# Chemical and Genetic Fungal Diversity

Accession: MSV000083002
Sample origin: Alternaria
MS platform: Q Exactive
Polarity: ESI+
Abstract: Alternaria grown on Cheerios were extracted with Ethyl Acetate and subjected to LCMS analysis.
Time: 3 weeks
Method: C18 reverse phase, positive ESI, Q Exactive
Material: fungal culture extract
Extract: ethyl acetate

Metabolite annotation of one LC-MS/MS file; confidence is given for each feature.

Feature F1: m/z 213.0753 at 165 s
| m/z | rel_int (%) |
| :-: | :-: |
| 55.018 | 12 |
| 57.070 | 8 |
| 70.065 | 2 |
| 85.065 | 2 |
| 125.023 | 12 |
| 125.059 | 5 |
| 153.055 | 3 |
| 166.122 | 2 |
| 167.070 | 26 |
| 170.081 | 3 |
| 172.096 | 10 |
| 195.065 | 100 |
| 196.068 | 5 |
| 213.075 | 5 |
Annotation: The ion is C10H13O5+. Estimated probability 1.00.
Annotated peaks: m/z 55.018 C3H3O+ (loss of C7H10O4); m/z 57.070 C4H9+ (loss of C6H4O5); m/z 125.023 C6H5O3+ (loss of C4H8O2); m/z 125.059 C7H9O2+ (loss of C3H4O3); m/z 167.070 C9H11O3+ (loss of CH2O2); m/z 195.065 C10H11O4+ (loss of H2O); m/z 213.075 C10H13O5+ precursor

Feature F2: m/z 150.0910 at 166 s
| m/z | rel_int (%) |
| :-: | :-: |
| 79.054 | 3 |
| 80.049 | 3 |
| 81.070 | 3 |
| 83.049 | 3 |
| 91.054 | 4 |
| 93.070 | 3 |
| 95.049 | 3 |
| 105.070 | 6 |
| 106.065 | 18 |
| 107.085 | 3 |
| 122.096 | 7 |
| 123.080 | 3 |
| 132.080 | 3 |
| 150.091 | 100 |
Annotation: The ion is C9H12NO+. Estimated probability 0.99.
Annotated peaks: m/z 79.054 C6H7+ (loss of C3H5NO); m/z 80.049 C5H6N+ (loss of C4H6O); m/z 81.070 C6H9+ (loss of C3H3NO); m/z 83.049 C5H7O+ (loss of C4H5N); m/z 91.054 C7H7+ (loss of C2H5NO); m/z 93.070 C7H9+ (loss of C2H3NO); m/z 95.049 C6H7O+ (loss of C3H5N); m/z 105.070 C8H9+ (loss of CH3NO); m/z 106.065 C7H8N+ (loss of C2H4O); m/z 107.085 C8H11+ (loss of HNCO); m/z 122.096 C8H12N+ (loss of CO); m/z 123.080 C8H11O+ (loss of HCN); m/z 132.080 C9H10N+ (loss of H2O); m/z 150.091 C9H12NO+ precursor

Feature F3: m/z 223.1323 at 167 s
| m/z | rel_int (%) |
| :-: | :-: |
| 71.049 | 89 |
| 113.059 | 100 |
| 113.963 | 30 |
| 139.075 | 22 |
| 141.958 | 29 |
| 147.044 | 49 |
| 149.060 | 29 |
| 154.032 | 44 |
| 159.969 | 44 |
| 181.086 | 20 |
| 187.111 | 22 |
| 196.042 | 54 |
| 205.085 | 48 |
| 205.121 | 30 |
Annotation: The ion is C13H19O3+. Estimated probability 0.99.
Annotated peaks: m/z 71.049 C4H7O+ (loss of C9H12O2); m/z 113.059 C6H9O2+ (loss of C7H10O); m/z 139.075 C8H11O2+ (loss of C5H8O); m/z 149.060 C9H9O2+ (loss of C4H10O); m/z 181.086 C10H13O3+ (loss of C3H6); m/z 187.111 C13H15O+ (loss of 2 H2O)

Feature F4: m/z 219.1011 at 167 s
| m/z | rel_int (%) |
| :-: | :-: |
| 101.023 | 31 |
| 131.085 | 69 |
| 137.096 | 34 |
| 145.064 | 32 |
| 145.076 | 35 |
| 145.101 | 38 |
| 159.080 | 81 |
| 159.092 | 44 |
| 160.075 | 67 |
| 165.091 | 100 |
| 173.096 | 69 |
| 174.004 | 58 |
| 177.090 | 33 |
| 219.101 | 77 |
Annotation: The ion is C13H15O3+. Estimated probability 0.99.
Annotated peaks: m/z 101.023 C4H5O3+ (loss of C9H10); m/z 131.085 C10H11+ (loss of C3H4O3); m/z 137.096 C9H13O+ (loss of C4H2O2); m/z 145.064 C10H9O+ (loss of C3H6O2); m/z 145.101 C11H13+ (loss of C2H2O3); m/z 159.080 C11H11O+ (loss of C2H4O2); m/z 165.091 C10H13O2+ (loss of C3H2O); m/z 173.096 C12H13O+ (loss of CH2O2); m/z 177.090 C11H13O2+ (loss of C2H2O); m/z 219.101 C13H15O3+ precursor

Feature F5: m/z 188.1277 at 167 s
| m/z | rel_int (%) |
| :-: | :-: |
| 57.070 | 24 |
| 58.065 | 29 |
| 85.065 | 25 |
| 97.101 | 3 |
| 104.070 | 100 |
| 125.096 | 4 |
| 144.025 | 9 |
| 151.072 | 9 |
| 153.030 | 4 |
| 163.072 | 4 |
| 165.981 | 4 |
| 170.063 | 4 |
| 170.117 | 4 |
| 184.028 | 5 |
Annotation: C9H18NO3+; most likely C9H17NO3 as [M+H]+. No structure assigned. Likely class: Carboxylic acids and derivatives. Estimated probability 0.97.
Annotated peaks: m/z 57.070 C4H9+ (loss of C5H9NO3); m/z 58.065 C3H8N+ (loss of C6H10O3); m/z 85.065 C5H9O+ (loss of C4H9NO2); m/z 104.070 C4H10NO2+ (loss of C5H8O); m/z 170.117 C9H16NO2+ (loss of H2O)

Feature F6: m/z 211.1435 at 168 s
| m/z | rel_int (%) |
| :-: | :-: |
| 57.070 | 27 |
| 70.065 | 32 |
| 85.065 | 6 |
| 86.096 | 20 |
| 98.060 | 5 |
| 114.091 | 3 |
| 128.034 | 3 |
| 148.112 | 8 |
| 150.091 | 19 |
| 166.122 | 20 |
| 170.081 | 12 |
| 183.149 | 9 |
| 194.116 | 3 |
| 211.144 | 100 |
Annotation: C11H19N2O2+; most likely C11H18N2O2 as [M+H]+. No structure assigned. Estimated probability 0.93.
Annotated peaks: m/z 57.070 C4H9+ (loss of C7H10N2O2); m/z 70.065 C4H8N+ (loss of C7H11NO2); m/z 85.065 C5H9O+ (loss of C6H10N2O); m/z 86.096 C5H12N+ (loss of C6H7NO2); m/z 98.060 C5H8NO+ (loss of C6H11NO); m/z 114.091 C6H12NO+ (loss of C5H7NO); m/z 148.112 C10H14N+ (loss of CH5NO2); m/z 150.091 C9H12NO+ (loss of C2H7NO); m/z 166.122 C10H16NO+ (loss of CH3NO); m/z 183.149 C10H19N2O+ (loss of CO); m/z 194.116 C11H16NO2+ (loss of NH3); m/z 211.144 C11H19N2O2+ precursor
Ranked candidates for C11H18N2O2 [M+H]+: Cyclo(proline-leucine), CC(C)CC1NC(=O)C2CCCN2C1=O: 0.29; CC(C)CC1C(=O)NC2CCCN2C1=O: 0.04; none of these: 0.67

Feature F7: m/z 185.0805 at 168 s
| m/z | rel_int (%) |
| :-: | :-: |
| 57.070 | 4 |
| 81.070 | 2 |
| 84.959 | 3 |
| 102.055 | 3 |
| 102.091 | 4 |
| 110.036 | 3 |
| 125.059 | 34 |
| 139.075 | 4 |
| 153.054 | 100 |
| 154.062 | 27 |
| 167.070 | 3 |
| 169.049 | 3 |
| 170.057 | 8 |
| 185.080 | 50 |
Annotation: C9H12O4, seen as [M+H]+. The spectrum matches 3,4,5-Trimethoxyphenol, COc1cc(O)cc(OC)c1OC (MSI level 2). Belongs to Benzenoids > Phenols.
Annotated peaks: m/z 125.059 C7H9O2+ (loss of C2H4O2); m/z 153.054 C8H9O3+ (loss of CH4O); m/z 154.062 C8H10O3+•; m/z 185.080 C9H13O4+ precursor

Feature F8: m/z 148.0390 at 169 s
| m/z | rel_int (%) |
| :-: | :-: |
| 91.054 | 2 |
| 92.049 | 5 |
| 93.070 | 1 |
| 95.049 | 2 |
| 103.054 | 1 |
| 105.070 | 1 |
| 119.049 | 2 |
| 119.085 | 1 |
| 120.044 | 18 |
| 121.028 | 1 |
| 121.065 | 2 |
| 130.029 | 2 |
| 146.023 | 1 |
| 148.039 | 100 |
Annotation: The ion is C8H6NO2+. Estimated probability 1.00.
Annotated peaks: m/z 92.049 C6H6N+ (loss of C2O2); m/z 120.044 C7H6NO+ (loss of CO); m/z 121.028 C7H5O2+ (loss of HCN); m/z 148.039 C8H6NO2+ precursor
Ranked candidates for C8H5NO2 [M+H]+: Isatin, O=C1C(O)=Nc2ccccc21: 0.22; Phthalimide, O=C1N=C(O)c2ccccc21: 0.09; none of these: 0.69

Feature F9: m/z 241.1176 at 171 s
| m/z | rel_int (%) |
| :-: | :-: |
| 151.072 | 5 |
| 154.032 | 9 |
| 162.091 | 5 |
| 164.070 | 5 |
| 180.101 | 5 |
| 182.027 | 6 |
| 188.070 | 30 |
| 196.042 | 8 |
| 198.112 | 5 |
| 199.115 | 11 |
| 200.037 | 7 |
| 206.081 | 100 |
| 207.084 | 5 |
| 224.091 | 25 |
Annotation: C11H17N2O4+; most likely C11H13NO4 as [M+NH4]+. No structure assigned. Estimated probability 0.95.
Annotated peaks: m/z 162.091 C10H12NO+ (loss of CH5NO3); m/z 164.070 C9H10NO2+ (loss of C2H7NO2); m/z 180.101 C10H14NO2+ (loss of CH3NO2); m/z 188.070 C11H10NO2+ (loss of 2 H2O + NH3); m/z 198.112 C10H16NO3+ (loss of HNCO); m/z 206.081 C11H12NO3+ (loss of H2O + NH3); m/z 224.091 C11H14NO4+ (loss of NH3)

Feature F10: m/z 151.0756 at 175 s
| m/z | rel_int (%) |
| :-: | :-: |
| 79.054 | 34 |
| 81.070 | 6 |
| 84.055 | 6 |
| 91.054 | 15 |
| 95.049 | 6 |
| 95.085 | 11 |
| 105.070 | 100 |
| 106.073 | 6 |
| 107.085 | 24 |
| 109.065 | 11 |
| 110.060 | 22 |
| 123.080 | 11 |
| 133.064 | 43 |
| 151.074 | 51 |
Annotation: The ion is C9H11O2+. Estimated probability 1.00.
Annotated peaks: m/z 79.054 C6H7+ (loss of C3H4O2); m/z 81.070 C6H9+ (loss of C3H2O2); m/z 91.054 C7H7+ (loss of C2H4O2); m/z 95.049 C6H7O+ (loss of C3H4O); m/z 95.085 C7H11+ (loss of C2O2); m/z 105.070 C8H9+ (loss of CH2O2); m/z 107.085 C8H11+ (loss of CO2); m/z 109.065 C7H9O+ (loss of C2H2O); m/z 123.080 C8H11O+ (loss of CO); m/z 133.064 C9H9O+ (loss of H2O); m/z 151.074 C9H11O2+ precursor

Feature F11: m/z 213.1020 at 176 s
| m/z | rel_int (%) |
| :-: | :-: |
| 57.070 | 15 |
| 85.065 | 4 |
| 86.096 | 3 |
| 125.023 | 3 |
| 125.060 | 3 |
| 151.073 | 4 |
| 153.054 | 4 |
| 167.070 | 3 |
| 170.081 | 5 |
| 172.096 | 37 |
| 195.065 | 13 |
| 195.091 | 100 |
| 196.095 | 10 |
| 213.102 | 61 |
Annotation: C13H13N2O+; most likely C13H12N2O as [M+H]+. No structure assigned. Estimated probability 0.97.
Annotated peaks: m/z 195.091 C13H11N2+ (loss of H2O); m/z 213.102 C13H13N2O+ precursor
Ranked candidates for C13H12N2O [M+H]+: Cordysinin C, CC(O)c1nccc2c1[nH]c1ccccc12: 0.16; 2-(9H-beta-Carbolin-1-yl)ethanol, OCCc1nccc2c1[nH]c1ccccc12: 0.10; none of these: 0.74

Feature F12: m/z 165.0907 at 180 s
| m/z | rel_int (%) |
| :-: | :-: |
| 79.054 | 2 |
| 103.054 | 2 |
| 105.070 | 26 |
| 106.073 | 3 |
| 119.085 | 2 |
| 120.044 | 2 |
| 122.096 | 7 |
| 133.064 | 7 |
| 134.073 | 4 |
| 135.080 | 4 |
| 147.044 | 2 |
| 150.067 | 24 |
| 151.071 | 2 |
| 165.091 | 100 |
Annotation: The ion is C10H13O2+. Estimated probability 0.99.
Annotated peaks: m/z 79.054 C6H7+ (loss of C4H6O2); m/z 103.054 C8H7+ (loss of C2H6O2); m/z 105.070 C8H9+ (loss of C2H4O2); m/z 119.085 C9H11+ (loss of CH2O2); m/z 133.064 C9H9O+ (loss of CH4O); m/z 134.073 C9H10O+•; m/z 135.080 C9H11O+ (loss of CH2O); m/z 150.067 C9H10O2+•; m/z 165.091 C10H13O2+ precursor

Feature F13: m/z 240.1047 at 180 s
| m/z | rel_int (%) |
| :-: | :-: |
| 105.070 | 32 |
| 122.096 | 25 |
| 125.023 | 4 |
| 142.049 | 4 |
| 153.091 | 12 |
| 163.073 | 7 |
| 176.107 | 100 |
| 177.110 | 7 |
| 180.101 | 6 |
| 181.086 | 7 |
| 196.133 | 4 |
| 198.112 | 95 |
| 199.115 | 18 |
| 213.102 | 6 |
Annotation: C12H18NO2S+; most likely C12H17NO2S as [M+H]+. No structure assigned. Likely class: Benzene and substituted derivatives. Estimated probability 0.96.
Annotated peaks: m/z 105.070 C8H9+ (loss of C4H9NO2S); m/z 122.096 C8H12N+ (loss of C4H6O2S); m/z 153.091 C9H13O2+ (loss of C3H5NS); m/z 176.107 C11H14NO+ (loss of CH4OS); m/z 180.101 C10H14NO2+ (loss of C2H4S); m/z 196.133 C11H18NO2+ (loss of CS)
Ranked candidates for C12H17NO2S [M+H]+: C[S+]([O-])CCC(=O)NCCc1ccccc1 (in silico): 0.19; none of these: 0.81

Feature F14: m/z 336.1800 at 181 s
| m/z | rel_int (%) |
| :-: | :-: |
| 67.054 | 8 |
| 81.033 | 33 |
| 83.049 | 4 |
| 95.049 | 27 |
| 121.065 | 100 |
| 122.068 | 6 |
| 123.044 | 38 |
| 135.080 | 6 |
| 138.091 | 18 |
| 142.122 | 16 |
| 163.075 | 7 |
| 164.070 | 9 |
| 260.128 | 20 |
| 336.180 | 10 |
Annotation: C18H26NO5+; most likely C18H25NO5 as [M+H]+. No structure assigned. Likely class: Phenols. Estimated probability 0.87.
Annotated peaks: m/z 67.054 C5H7+; m/z 81.033 C5H5O+; m/z 83.049 C5H7O+; m/z 95.049 C6H7O+; m/z 121.065 C8H9O+; m/z 123.044 C7H7O2+; m/z 135.080 C9H11O+; m/z 138.091 C8H12NO+ (loss of C10H14O4); m/z 142.122 C8H16NO+ (loss of C10H10O4); m/z 163.075 C10H11O2+ (loss of C8H15NO3); m/z 164.070 C9H10NO2+ (loss of C9H16O3); m/z 260.128 C15H18NO3+ (loss of C3H8O2); m/z 336.180 C18H26NO5+ precursor

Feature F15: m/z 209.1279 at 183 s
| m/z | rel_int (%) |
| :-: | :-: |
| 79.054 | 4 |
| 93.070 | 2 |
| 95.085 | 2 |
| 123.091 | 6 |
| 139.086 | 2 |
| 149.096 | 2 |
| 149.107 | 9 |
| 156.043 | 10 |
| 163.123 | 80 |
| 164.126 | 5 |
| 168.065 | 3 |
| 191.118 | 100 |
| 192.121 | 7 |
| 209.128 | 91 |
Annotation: The ion is C11H17N2O2+. Estimated probability 0.99.
Annotated peaks: m/z 123.091 C7H11N2+ (loss of C4H6O2); m/z 149.107 C9H13N2+ (loss of C2H4O2); m/z 163.123 C10H15N2+ (loss of CH2O2); m/z 191.118 C11H15N2O+ (loss of H2O); m/z 209.128 C11H17N2O2+ precursor

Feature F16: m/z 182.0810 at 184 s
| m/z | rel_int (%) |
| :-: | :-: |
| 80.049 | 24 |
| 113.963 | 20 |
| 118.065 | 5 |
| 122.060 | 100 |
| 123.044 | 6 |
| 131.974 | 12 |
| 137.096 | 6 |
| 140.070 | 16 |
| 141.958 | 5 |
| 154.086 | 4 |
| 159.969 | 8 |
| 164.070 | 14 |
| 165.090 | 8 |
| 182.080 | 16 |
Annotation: C9H12NO3+; most likely C9H11NO3 as [M+H]+. No structure assigned. Estimated probability 0.98.
Annotated peaks: m/z 80.049 C5H6N+ (loss of C4H6O3); m/z 118.065 C8H8N+ (loss of CH2O2 + H2O); m/z 122.060 C7H8NO+ (loss of C2H4O2); m/z 123.044 C7H7O2+ (loss of C2H5NO); m/z 140.070 C7H10NO2+ (loss of C2H2O); m/z 154.086 C8H12NO2+ (loss of CO); m/z 164.070 C9H10NO2+ (loss of H2O); m/z 182.080 C9H12NO3+ precursor

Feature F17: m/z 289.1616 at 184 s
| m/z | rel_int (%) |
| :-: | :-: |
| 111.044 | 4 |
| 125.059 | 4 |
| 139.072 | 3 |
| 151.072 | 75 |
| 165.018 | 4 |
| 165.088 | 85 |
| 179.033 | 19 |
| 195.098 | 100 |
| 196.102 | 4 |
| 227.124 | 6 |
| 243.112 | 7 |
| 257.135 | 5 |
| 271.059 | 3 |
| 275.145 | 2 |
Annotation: C10H21N6O4+; most likely C10H20N6O4 as [M+H]+. No structure assigned. Likely class: Organooxygen compounds. Estimated probability 0.94.
Annotated peaks: m/z 195.098 C7H11N6O+ (loss of C3H10O3); m/z 227.124 C8H15N6O2+ (loss of C2H6O2); m/z 257.135 C9H17N6O3+ (loss of CH4O)
Ranked candidates for C10H20N6O4 [M+H]+: COCN(CO)c1nc(N)nc(N(COC)COC)n1: 0.50; COCNc1nc(NCOC)nc(N(CO)COC)n1: 0.13; none of these: 0.37

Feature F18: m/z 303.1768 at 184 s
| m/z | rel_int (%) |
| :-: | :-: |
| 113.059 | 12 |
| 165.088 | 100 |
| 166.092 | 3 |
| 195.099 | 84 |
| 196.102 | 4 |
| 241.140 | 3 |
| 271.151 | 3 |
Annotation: The ion is C11H23N6O4+. Estimated probability 0.90.
Annotated peaks: m/z 113.059 C6H9O2+ (loss of C5H14N6O2); m/z 165.088 C6H9N6+ (loss of C5H14O4)

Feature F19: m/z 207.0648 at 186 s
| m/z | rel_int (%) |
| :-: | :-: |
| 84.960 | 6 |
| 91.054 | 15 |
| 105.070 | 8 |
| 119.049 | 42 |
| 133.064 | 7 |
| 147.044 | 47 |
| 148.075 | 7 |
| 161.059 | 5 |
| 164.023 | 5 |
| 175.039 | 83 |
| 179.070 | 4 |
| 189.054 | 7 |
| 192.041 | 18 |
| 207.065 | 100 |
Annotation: The ion is C11H11O4+. Likely class: Cinnamic acids and derivatives. Estimated probability 1.00.
Annotated peaks: m/z 91.054 C7H7+ (loss of C4H4O4); m/z 105.070 C8H9+ (loss of C3H2O4); m/z 119.049 C8H7O+ (loss of C3H4O3); m/z 133.064 C9H9O+ (loss of C2H2O3); m/z 147.044 C9H7O2+ (loss of C2H4O2); m/z 161.059 C10H9O2+ (loss of CH2O2); m/z 175.039 C10H7O3+ (loss of CH4O); m/z 179.070 C10H11O3+ (loss of CO); m/z 189.054 C11H9O3+ (loss of H2O); m/z 192.041 C10H8O4+•; m/z 207.065 C11H11O4+ precursor

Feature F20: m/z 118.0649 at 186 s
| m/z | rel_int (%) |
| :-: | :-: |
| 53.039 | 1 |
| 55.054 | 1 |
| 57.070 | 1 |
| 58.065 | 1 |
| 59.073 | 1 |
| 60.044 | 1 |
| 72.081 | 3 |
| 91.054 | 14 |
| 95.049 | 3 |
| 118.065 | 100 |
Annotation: The ion is C8H8N+. Estimated probability 1.00.
Annotated peaks: m/z 53.039 C4H5+ (loss of C4H3N); m/z 91.054 C7H7+ (loss of HCN); m/z 118.065 C8H8N+ precursor

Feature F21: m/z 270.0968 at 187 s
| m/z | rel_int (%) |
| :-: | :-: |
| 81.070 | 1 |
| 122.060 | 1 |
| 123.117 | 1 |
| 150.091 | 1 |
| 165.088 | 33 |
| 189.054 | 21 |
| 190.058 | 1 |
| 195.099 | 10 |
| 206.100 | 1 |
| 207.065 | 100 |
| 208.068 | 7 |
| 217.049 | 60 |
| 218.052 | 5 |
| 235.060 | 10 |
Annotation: C12H16NO6+; most likely C12H12O6 as [M+NH4]+. No structure assigned. Estimated probability 0.99.
Annotated peaks: m/z 189.054 C11H9O3+ (loss of CH7NO3); m/z 207.065 C11H11O4+ (loss of CH5NO2); m/z 217.049 C12H9O4+ (loss of 2 H2O + NH3); m/z 235.060 C12H11O5+ (loss of H2O + NH3)

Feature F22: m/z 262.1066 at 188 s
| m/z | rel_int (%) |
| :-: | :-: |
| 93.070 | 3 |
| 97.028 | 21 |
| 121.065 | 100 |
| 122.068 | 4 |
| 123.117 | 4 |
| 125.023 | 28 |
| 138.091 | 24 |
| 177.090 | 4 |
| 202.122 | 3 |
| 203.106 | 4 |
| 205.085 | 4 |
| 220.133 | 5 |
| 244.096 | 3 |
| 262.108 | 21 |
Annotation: The ion is C14H16NO4+. Likely class: Phenols. Estimated probability 1.00.
Annotated peaks: m/z 97.028 C5H5O2+ (loss of C9H11NO2); m/z 121.065 C8H9O+ (loss of C6H7NO3); m/z 125.023 C6H5O3+ (loss of C8H11NO); m/z 138.091 C8H12NO+ (loss of C6H4O3); m/z 177.090 C11H13O2+ (loss of C3H3NO2); m/z 203.106 C13H15O2+ (loss of CHNO2); m/z 205.085 C12H13O3+ (loss of C2H3NO); m/z 262.108 C14H16NO4+ precursor

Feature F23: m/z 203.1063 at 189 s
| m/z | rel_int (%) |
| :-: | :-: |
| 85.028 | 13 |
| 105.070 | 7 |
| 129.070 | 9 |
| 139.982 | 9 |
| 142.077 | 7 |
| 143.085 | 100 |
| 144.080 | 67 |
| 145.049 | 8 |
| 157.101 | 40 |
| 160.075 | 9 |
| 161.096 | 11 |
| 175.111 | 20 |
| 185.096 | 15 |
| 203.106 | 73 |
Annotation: The ion is C13H15O2+. Estimated probability 1.00.
Annotated peaks: m/z 85.028 C4H5O2+ (loss of C9H10); m/z 105.070 C8H9+ (loss of C5H6O2); m/z 129.070 C10H9+ (loss of C3H6O2); m/z 143.085 C11H11+ (loss of C2H4O2); m/z 157.101 C12H13+ (loss of CH2O2); m/z 161.096 C11H13O+ (loss of C2H2O); m/z 175.111 C12H15O+ (loss of CO); m/z 185.096 C13H13O+ (loss of H2O); m/z 203.106 C13H15O2+ precursor

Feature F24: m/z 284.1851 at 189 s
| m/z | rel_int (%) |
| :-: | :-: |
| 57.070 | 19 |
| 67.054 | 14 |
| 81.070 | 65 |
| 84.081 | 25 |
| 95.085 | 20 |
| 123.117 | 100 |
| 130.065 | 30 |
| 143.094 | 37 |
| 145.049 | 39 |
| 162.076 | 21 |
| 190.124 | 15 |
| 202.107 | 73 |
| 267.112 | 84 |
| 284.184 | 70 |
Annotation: The ion is C15H26NO4+. Estimated probability 0.95.
Annotated peaks: m/z 57.070 C4H9+; m/z 67.054 C5H7+; m/z 81.070 C6H9+; m/z 95.085 C7H11+ (loss of C8H15NO4); m/z 123.117 C9H15+ (loss of C6H11NO4); m/z 145.049 C6H9O4+ (loss of C9H17N); m/z 162.076 C6H12NO4+ (loss of C9H14); m/z 202.107 C9H16NO4+ (loss of C6H10); m/z 284.184 C15H26NO4+ precursor

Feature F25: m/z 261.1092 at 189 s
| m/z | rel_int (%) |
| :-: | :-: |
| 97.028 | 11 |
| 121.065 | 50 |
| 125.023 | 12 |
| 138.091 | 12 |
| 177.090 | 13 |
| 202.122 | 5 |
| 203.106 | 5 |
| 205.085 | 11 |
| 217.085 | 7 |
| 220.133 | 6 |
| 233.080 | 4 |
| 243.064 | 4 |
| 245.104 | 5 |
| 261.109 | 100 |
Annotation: The ion is C13H18NaO4+. This ion alone may not settle the call. Estimated probability 0.92.
Annotated peaks: m/z 97.028 C5H5O2+ (loss of C8H13NaO2); m/z 121.065 C8H9O+ (loss of C5H9NaO3); m/z 125.023 C6H5O3+ (loss of C7H13NaO); m/z 177.090 C11H13O2+ (loss of C2H5NaO2); m/z 203.106 C13H15O2+ (loss of H3NaO2); m/z 205.085 C12H13O3+ (loss of CH5NaO); m/z 261.109 C13H18NaO4+ precursor

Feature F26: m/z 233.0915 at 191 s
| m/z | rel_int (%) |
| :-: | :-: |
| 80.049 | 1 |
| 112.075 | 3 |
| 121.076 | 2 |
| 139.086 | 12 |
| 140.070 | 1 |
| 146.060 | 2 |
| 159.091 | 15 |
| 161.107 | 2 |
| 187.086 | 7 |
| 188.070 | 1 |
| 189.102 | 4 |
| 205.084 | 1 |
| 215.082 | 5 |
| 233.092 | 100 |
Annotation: C12H13N2O3+; most likely C12H12N2O3 as [M+H]+. No structure assigned. Estimated probability 0.85.
Annotated peaks: m/z 80.049 C5H6N+ (loss of C7H7NO3); m/z 112.075 C6H10NO+ (loss of C6H3NO2); m/z 121.076 C7H9N2+ (loss of C5H4O3); m/z 140.070 C7H10NO2+ (loss of C5H3NO); m/z 146.060 C9H8NO+ (loss of C3H5NO2); m/z 159.091 C10H11N2+ (loss of C2H2O3); m/z 161.107 C10H13N2+ (loss of C2O3); m/z 187.086 C11H11N2O+ (loss of CH2O2); m/z 188.070 C11H10NO2+ (loss of CH3NO); m/z 189.102 C11H13N2O+ (loss of CO2); m/z 215.082 C12H11N2O2+ (loss of H2O); m/z 233.092 C12H13N2O3+ precursor

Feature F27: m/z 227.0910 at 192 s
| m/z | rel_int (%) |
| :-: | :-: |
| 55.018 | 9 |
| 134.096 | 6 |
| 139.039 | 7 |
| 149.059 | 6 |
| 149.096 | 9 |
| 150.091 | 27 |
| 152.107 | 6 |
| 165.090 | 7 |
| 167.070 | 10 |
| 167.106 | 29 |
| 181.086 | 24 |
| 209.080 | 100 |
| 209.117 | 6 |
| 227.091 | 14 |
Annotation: C11H15O5+; most likely C11H14O5 as [M+H]+. No structure assigned. Likely class: Pyrans. Estimated probability 0.97.
Annotated peaks: m/z 55.018 C3H3O+ (loss of C8H12O4); m/z 139.039 C7H7O3+ (loss of C4H8O2); m/z 149.059 C9H9O2+ (loss of C2H6O3); m/z 149.096 C10H13O+ (loss of CH2O4); m/z 165.090 C10H13O2+ (loss of CH2O3); m/z 167.070 C9H11O3+ (loss of C2H4O2); m/z 181.086 C10H13O3+ (loss of CH2O2); m/z 209.080 C11H13O4+ (loss of H2O); m/z 227.091 C11H15O5+ precursor

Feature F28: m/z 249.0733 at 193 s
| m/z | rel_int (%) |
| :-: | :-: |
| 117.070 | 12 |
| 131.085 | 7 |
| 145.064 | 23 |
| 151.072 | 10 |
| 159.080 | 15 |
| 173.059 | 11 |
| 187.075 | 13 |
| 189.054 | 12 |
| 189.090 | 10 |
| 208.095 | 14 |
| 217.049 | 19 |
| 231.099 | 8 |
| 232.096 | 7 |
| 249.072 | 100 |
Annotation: C11H14NaO5+; most likely C11H14O5 as [M+Na]+. No structure assigned. This ion alone may not settle the call. Estimated probability 0.92.
Annotated peaks: m/z 117.070 C9H9+ (loss of C2H5NaO5); m/z 131.085 C10H11+ (loss of CH3NaO5); m/z 145.064 C10H9O+ (loss of CH5NaO4); m/z 151.072 C7H12NaO2+ (loss of C4H2O3); m/z 173.059 C11H9O2+ (loss of H5NaO3); m/z 189.054 C11H9O3+ (loss of H5NaO2); m/z 249.072 C11H14NaO5+ precursor

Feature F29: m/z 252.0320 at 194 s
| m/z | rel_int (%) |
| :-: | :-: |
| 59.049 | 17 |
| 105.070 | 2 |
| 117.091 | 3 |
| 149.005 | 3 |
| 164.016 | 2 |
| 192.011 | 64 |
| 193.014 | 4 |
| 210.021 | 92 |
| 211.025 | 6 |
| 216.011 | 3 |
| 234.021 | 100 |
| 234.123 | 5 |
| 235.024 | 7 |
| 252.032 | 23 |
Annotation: C11H10NO4S+; most likely C11H9NO4S as [M+H]+. No structure assigned. Estimated probability 0.99.
Annotated peaks: m/z 192.011 C9H6NO2S+ (loss of C2H4O2); m/z 210.021 C9H8NO3S+ (loss of C2H2O); m/z 234.021 C11H8NO3S+ (loss of H2O); m/z 252.032 C11H10NO4S+ precursor

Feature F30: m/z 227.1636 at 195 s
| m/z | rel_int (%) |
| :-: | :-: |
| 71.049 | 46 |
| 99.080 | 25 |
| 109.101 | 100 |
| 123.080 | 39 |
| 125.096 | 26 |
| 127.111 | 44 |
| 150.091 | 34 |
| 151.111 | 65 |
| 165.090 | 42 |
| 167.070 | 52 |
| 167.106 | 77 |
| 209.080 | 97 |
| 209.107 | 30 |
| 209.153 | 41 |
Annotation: C13H23O3+; most likely C13H22O3 as [M+H]+. No structure assigned. Estimated probability 0.93.
Annotated peaks: m/z 71.049 C4H7O+ (loss of C9H16O2); m/z 99.080 C6H11O+ (loss of C7H12O2); m/z 109.101 C8H13+ (loss of C5H10O3); m/z 123.080 C8H11O+ (loss of C5H12O2); m/z 125.096 C8H13O+ (loss of C5H10O2); m/z 127.111 C8H15O+ (loss of C5H8O2); m/z 151.111 C10H15O+ (loss of C3H8O2); m/z 165.090 C10H13O2+ (loss of C3H10O); m/z 167.106 C10H15O2+ (loss of C3H8O); m/z 209.153 C13H21O2+ (loss of H2O)

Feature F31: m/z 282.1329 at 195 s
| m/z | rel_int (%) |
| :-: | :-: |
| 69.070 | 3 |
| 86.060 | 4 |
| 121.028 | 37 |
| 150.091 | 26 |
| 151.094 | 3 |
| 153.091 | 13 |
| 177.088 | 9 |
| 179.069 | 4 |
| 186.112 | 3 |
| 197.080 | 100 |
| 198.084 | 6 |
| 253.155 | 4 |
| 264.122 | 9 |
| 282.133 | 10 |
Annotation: Tentative composition C14H20NO5+. Estimated probability 0.85.
Annotated peaks: m/z 121.028 C7H5O2+ (loss of C7H15NO3); m/z 150.091 C9H12NO+ (loss of C5H8O4); m/z 153.091 C9H13O2+ (loss of C5H7NO3); m/z 197.080 C10H13O4+ (loss of C4H7NO); m/z 264.122 C14H18NO4+ (loss of H2O); m/z 282.133 C14H20NO5+ precursor

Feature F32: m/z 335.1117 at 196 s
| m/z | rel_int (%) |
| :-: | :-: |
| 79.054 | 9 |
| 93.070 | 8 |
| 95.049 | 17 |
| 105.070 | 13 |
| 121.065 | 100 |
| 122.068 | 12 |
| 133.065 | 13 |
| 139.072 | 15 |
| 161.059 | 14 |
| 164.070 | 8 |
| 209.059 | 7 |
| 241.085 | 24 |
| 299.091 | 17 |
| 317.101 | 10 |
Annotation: Tentative composition C17H19O7+. Estimated probability 0.81.
Annotated peaks: m/z 79.054 C6H7+; m/z 93.070 C7H9+; m/z 95.049 C6H7O+; m/z 105.070 C8H9+; m/z 121.065 C8H9O+; m/z 133.065 C9H9O+; m/z 161.059 C10H9O2+ (loss of C7H10O5); m/z 209.059 C14H9O2+ (loss of C3H10O5); m/z 241.085 C15H13O3+ (loss of C2H6O4); m/z 299.091 C17H15O5+ (loss of 2 H2O); m/z 317.101 C17H17O6+ (loss of H2O)

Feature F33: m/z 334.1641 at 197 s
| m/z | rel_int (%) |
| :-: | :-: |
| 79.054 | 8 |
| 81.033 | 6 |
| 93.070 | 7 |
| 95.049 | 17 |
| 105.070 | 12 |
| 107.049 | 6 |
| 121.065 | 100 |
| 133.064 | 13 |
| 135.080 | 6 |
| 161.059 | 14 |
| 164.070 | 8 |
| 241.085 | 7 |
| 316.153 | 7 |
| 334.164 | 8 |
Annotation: The ion is C18H24NO5+. Estimated probability 1.00.
Annotated peaks: m/z 79.054 C6H7+; m/z 81.033 C5H5O+; m/z 93.070 C7H9+; m/z 95.049 C6H7O+; m/z 105.070 C8H9+; m/z 107.049 C7H7O+; m/z 121.065 C8H9O+; m/z 133.064 C9H9O+; m/z 135.080 C9H11O+ (loss of C9H13NO4); m/z 161.059 C10H9O2+ (loss of C8H15NO3); m/z 164.070 C9H10NO2+ (loss of C9H14O3); m/z 241.085 C15H13O3+ (loss of C3H11NO2); m/z 316.153 C18H22NO4+ (loss of H2O); m/z 334.164 C18H24NO5+ precursor
